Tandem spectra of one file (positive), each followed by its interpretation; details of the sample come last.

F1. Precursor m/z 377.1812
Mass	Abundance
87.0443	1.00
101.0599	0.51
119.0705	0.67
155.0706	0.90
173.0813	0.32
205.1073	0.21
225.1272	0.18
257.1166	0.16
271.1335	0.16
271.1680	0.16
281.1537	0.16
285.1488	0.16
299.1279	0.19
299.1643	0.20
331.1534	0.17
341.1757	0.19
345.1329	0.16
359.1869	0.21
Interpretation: Ion C17H29O9+, likely [M+H]+ of C17H28O9; structure open. Likely class: Carboxylic acids and derivatives. Confidence 0.94. tR 7.5 min.

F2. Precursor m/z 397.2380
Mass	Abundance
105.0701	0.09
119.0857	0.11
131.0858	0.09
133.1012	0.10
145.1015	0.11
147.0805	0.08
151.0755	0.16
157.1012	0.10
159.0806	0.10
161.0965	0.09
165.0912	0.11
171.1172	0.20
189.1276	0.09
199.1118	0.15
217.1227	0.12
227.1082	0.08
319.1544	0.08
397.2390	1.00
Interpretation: Ion formula C25H33O4+; adduct and structure open. Confidence 0.99. tR 7.6 min.

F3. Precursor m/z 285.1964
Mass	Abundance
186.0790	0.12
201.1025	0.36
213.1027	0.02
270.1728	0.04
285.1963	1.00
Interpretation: Best ion formula, uncertain: C18H25N2O+. Confidence 0.80. tR 7.6 min.

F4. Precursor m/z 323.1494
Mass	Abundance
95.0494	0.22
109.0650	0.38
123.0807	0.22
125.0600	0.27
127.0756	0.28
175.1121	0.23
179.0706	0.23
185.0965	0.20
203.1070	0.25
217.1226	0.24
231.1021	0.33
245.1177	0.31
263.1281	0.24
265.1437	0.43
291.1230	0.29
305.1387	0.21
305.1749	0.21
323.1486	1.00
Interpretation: Ion formula C17H23O6+; adduct and structure open. Confidence 1.00. tR 7.6 min.

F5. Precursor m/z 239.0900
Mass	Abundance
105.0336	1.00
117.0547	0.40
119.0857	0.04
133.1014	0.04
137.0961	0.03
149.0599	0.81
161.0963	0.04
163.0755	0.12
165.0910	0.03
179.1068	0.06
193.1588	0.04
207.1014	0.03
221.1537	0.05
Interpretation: No confident match or formula. tR 7.6 min.

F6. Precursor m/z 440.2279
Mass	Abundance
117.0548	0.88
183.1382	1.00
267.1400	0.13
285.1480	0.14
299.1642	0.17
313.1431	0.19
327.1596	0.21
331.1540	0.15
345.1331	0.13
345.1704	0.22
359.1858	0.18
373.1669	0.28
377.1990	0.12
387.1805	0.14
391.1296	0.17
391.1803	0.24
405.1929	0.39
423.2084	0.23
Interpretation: Ion C22H34NO8+, likely [M+NH4]+ of C22H30O8; structure open. Confidence 0.95. tR 7.7 min.

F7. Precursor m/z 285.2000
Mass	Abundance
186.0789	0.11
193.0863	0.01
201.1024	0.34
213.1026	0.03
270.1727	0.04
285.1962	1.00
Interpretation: Unassigned. tR 7.7 min.

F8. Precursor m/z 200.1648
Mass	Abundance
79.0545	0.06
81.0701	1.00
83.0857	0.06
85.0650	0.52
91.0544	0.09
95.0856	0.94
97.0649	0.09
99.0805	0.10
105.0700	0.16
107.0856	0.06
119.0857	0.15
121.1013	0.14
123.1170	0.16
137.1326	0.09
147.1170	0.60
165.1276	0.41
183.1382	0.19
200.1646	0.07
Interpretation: Ion formula C11H22NO2+; adduct and structure open. Confidence 0.96. tR 7.7 min.

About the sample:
Source given for the study: environmental samples
Instrument: Q Exactive
Extract: solid-phase extraction (PPL)
Material: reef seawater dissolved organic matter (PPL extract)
Setting: coral reef, Moorea
Title: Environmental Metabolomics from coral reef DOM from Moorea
